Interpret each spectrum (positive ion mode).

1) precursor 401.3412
55.0546; 100 (C4H7+)
57.0700; 143 (C4H9+)
69.0700; 147 (C5H9+)
79.0541; 86 (C6H7+)
81.0699; 409 (C6H9+)
83.0855; 196 (C6H11+)
93.0699; 225 (C7H9+)
95.0853; 359 (C7H11+)
105.0699; 92 (C8H9+)
107.0854; 188 (C8H11+)
109.1009; 63 (C8H13+)
119.0858; 90 (C9H11+)
135.1167; 88 (C10H15+)
145.1010; 65 (C11H13+)
157.1009; 83 (C12H13+)
175.1120; 79 (C12H15O+)
383.3297; 245 (C27H43O+ (H2O lost))
401.3403; 999 (precursor)
[M+H]+ of C27H44O2. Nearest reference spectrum 7-Oxocholesterol, CC(C)CCCC(C)C1CCC2C3C(=O)C=C4CC(O)CCC4(C)C3CCC12C; the fit is partial, so an isomer is as likely. Observed at 8 s.

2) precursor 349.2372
79.0544; 84 (C6H7+)
81.0699; 237 (C6H9+)
93.0700; 217 (C7H9+)
95.0853; 217 (C7H11+)
105.0700; 105 (C8H9+)
107.0853; 206 (C8H11+)
119.0855; 207 (C9H11+)
131.0855; 102 (C10H11+)
143.0850; 93 (C11H11+)
145.1012; 174 (C11H13+)
157.1008; 166 (C12H13+ (C9H20O4 lost))
159.1168; 115 (C12H15+ (C9H18O4 lost))
187.1115; 211 (C13H15O+ (C8H18O3 lost))
271.2056; 113 (C19H27O+ (C2H6O3 lost))
295.2047; 441 (C21H27O+ (3 H2O lost))
313.2156; 510 (C21H29O2+ (2 H2O lost))
331.2275; 386 (C21H31O3+ (H2O lost))
349.2379; 999 (precursor)
Level 3: related to the [M+H]+ ion of Alfaxalone, CC(=O)C1CCC2C3CCC4CC(O)CCC4(C)C3C(=O)CC12C, with +O (+15.9949 Da). 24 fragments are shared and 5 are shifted. Likely C21H32O4, observed as [M+H]+. The scaffold is a hypothesis. Observed at 9 s.

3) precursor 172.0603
55.0546; 392 (C4H7+ (C3H3NO4 lost))
56.0498; 400 (C3H6N+ (C4H4O4 lost))
69.0700; 270 (C5H9+ (C2HNO4 lost))
70.0652; 590 (C4H8N+ (C3H2O4 lost))
72.0444; 409 (C3H6NO+ (C4H4O3 lost))
72.0808; 323 (C4H10N+ (C3O4 lost))
84.0444; 999 (C4H6NO+ (C3H4O3 lost))
84.0808; 333 (C5H10N+ (C2O4 lost))
85.0396; 297
98.0601; 341 (C5H8NO+ (C2H2O3 lost))
99.0553; 304
113.9637; 305
126.0549; 425 (C6H8NO2+ (CH2O2 lost))
126.0913; 699
126.1278; 842
127.0503; 477
130.0500; 349 (C5H8NO3+ (C2H2O lost))
155.0450; 410
The ion is C7H10NO4+. Likely class: Carboxylic acids and derivatives. Confidence 1.00. Observed at 9 s.
Possible structures (probability): 0.24 N-acetyl-dl-glutamic acid, CC(=O)NC(CCC(=O)O)C(=O)O as [M+H-H2O]+; 0.06 2-(ethynylamino)pentanedioic acid, C#CNC(CCC(=O)O)C(=O)O as [M+H]+; 0.04 CC(=O)C(=O)NC(C(=O)O)C(C)O as [M+H-H2O]+ (in silico); 0.66 something else

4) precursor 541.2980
70.0652; 999 (C4H8N+)
84.0808; 198 (C5H10N+)
104.1070; 78 (C5H14NO+)
129.1022; 182 (C6H13N2O+)
130.0863; 162 (C6H12NO2+)
141.1022; 138 (C7H13N2O+)
147.1127; 144 (C6H15N2O2+)
169.0970; 75 (C8H13N2O2+)
199.1077; 111 (C9H15N2O3+)
218.1497; 115 (C9H20N3O3+)
227.1023; 56 (C10H15N2O4+)
280.0922; 49 (C12H14N3O5+)
315.2023; 365 (C14H27N4O4+)
541.2985; 436 (precursor)
C24H41N6O8+; most likely C24H40N6O8 as [M+H]+. No structure assigned. Confidence 0.99. Observed at 24 s.
Possible structures for C24H40N6O8 [M+H]+ (probability): 0.22 CC(NC(=O)C1CCCN1C(=O)C(CCC(=O)O)NC(=O)C1CCCN1)C(=O)NC(CCCCN)C(=O)O (in silico); 0.78 something else

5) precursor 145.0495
53.0389; 63 (C4H5+ (C2H4O4 lost))
57.0337; 65 (C3H5O+ (C3H4O3 lost))
70.0652; 89
71.0492; 288 (C4H7O+ (C2H2O3 lost))
81.0336; 94 (C5H5O+ (CH2O2 + H2O lost))
84.0809; 65
85.0284; 236 (C4H5O2+ (C2H4O2 lost))
86.0964; 52
95.0128; 111
99.0441; 999 (C5H7O2+ (CH2O2 lost))
99.0997; 43
127.0391; 194 (C6H7O3+ (H2O lost))
145.0499; 229 (precursor)
Level 3: related to the [M+H-H2O]+ ion of Monomethyl glutaric acid, COC(=O)CCCC(=O)O, with +O (+15.9949 Da). (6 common, 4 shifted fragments) Ion formula C6H9O4+. The link is tentative. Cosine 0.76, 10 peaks. Observed at 31 s.

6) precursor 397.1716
60.0447; 492 (C2H6NO+)
70.0651; 344 (C4H8N+)
72.0807; 116 (C4H10N+)
84.0443; 199 (C4H6NO+)
84.0807; 331 (C5H10N+)
102.0550; 322 (C4H8NO2+)
120.0807; 999 (C8H10N+)
129.0656; 144 (C5H9N2O2+)
129.1022; 153 (C6H13N2O+)
147.0762; 152 (C5H11N2O3+)
157.0609; 193 (C6H9N2O3+)
166.0862; 433 (C9H12NO2+)
175.0710; 221 (C6H11N2O4+)
177.1018; 182 (C10H13N2O+)
214.0820; 218 (C8H12N3O4+ (C9H13NO3 lost))
223.1079; 627 (C11H15N2O3+ (C6H10N2O4 lost))
379.1600; 112 (C17H23N4O6+ (H2O lost))
397.1682; 130 (precursor)
C17H25N4O7+; most likely C17H24N4O7 as [M+H]+. No structure assigned. Likely class: Polypeptides. Confidence 0.98. Observed at 96 s.
Possible structures for C17H24N4O7 [M+H]+ (probability): 0.17 NC(CO)C(=O)NC(CO)C(=O)NCC(=O)NC(Cc1ccccc1)C(=O)O (in silico); 0.08 NCC(=O)NC(CO)C(=O)NC(CO)C(=O)NC(Cc1ccccc1)C(=O)O; 0.75 something else

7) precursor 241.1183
55.0546; 198 (C4H7+ (C7H10N2O4 lost))
56.0498; 180 (C3H6N+ (C8H11NO4 lost))
57.0702; 265 (C4H9+ (C7H8N2O4 lost))
67.0544; 192 (C5H7+ (C6H10N2O4 lost))
69.0699; 342 (C5H9+ (C6H8N2O4 lost))
70.0652; 999 (C4H8N+ (C7H9NO4 lost))
72.0808; 263 (C4H10N+ (C7H7NO4 lost))
74.0237; 237 (C2H4NO2+ (C9H13NO2 lost))
81.0699; 275 (C6H9+ (C5H8N2O4 lost))
84.0443; 580 (C4H6NO+ (C7H11NO3 lost))
84.0807; 846 (C5H10N+ (C6H7NO4 lost))
86.0964; 463 (C5H12N+ (C6H5NO4 lost))
93.0700; 200 (C7H9+ (C4H8N2O4 lost))
110.0711; 405
120.0807; 500 (C8H10N+ (C3H7NO4 lost))
129.1022; 195 (C6H13N2O+ (C5H4O3 lost))
130.0863; 205 (C6H12NO2+ (C5H5NO2 lost))
151.9838; 204
The ion is C11H17N2O4+. Confidence 0.96. Observed at 119 s.
Possible structures for C11H16N2O4 [M+H]+ (probability): 0.10 CC=CC=CC(=O)NC(CCC(N)=O)C(=O)O; 0.90 something else

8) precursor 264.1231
58.0654; 124 (C3H8N+)
70.0652; 167 (C4H8N+ (C10H10O4 lost))
82.0652; 115 (C5H8N+ (C9H10O4 lost))
84.0808; 93 (C5H10N+ (C9H8O4 lost))
95.0492; 132 (C6H7O+ (C8H11NO3 lost))
96.0808; 51 (C6H10N+ (C8H8O4 lost))
100.0757; 316 (C5H10NO+ (C9H8O3 lost))
107.0491; 119 (C7H7O+ (C7H11NO3 lost))
119.0492; 225 (C8H7O+ (C6H11NO3 lost))
123.0441; 400 (C7H7O2+ (C7H11NO2 lost))
136.0759; 65 (C8H10NO+ (C6H8O3 lost))
147.0440; 149 (C9H7O2+ (C5H11NO2 lost))
160.0759; 73 (C10H10NO+ (C4H8O3 lost))
165.0545; 118 (C9H9O3+ (C5H9NO lost))
176.1070; 363 (C11H14NO+ (C3H4O3 lost))
218.1178; 295 (C13H16NO2+ (CH2O2 lost))
222.1123; 168 (C12H16NO3+ (C2H2O lost))
264.1230; 999 (precursor)
The ion is C14H18NO4+. Confidence 1.00. Observed at 144 s.

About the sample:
Organism or sample type: Mus musculus
Mass spectrometer: Q Exactive
Study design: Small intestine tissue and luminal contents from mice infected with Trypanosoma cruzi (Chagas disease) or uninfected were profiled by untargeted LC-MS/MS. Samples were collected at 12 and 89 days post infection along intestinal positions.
Sample: setting: jejunum; method: C8 reverse phase, positive mode, Q Exactive ddMS2; material: small intestine tissue; treatment: Trypanosoma cruzi infection; distance from anus: 25 cm; health: Chagas disease; time: 12 days post infection
Study: Mice GIMap Small-Intestine Positive
